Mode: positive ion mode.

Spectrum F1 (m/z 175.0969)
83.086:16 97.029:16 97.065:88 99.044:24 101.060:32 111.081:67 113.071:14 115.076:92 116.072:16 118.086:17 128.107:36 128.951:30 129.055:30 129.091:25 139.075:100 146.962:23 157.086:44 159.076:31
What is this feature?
Likely formula C8H14O4 ([M+H]+, ion C8H15O4+). Estimated probability 0.95. RT 32 s.
Peak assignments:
- 157.086 C8H13O3+
- 139.075 C8H11O2+
- 129.091 C7H13O2+
- 129.055 C6H9O3+
- 115.076 C6H11O2+
- 111.081 C7H11O+
- 101.060 C5H9O2+
- 99.044 C5H7O2+
- 97.065 C6H9O+
- 97.029 C5H5O2+
- 83.086 C6H11+

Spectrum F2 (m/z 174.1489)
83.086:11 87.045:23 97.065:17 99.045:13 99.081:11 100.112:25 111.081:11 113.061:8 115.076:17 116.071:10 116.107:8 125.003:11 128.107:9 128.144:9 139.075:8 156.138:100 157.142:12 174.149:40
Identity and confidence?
Composition C9H20NO2+; not identified further. Estimated probability 1.00. RT 41 s.
Peak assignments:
- 174.149 precursor
- 156.138 C9H18NO+
- 115.076 C6H11O2+
- 111.081 C7H11O+
- 99.081 C6H11O+
- 97.065 C6H9O+
- 87.045 C4H7O2+
- 83.086 C6H11+

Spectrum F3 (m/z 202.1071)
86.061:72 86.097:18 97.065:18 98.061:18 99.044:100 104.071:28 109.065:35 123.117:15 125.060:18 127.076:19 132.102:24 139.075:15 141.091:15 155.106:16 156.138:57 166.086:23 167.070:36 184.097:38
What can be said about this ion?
Composition C9H16NO4+; not identified further. May be an in-source fragment. Estimated probability 1.00. RT 45 s.
Peak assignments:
- 184.097 C9H14NO3+
- 167.070 C9H11O3+
- 166.086 C9H12NO2+
- 141.091 C8H13O2+
- 139.075 C8H11O2+
- 132.102 C6H14NO2+
- 127.076 C7H11O2+
- 125.060 C7H9O2+
- 109.065 C7H9O+
- 104.071 C4H10NO2+
- 99.044 C5H7O2+
- 98.061 C5H8NO+
- 97.065 C6H9O+
- 86.097 C5H12N+
- 86.061 C4H8NO+

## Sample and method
Source given for the study: environmental samples
Acquired on: Q Exactive
Study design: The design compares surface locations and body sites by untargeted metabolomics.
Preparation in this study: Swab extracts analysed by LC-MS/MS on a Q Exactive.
Material: car surface swab
Area: passenger
Project: MS Human habitat Group 3
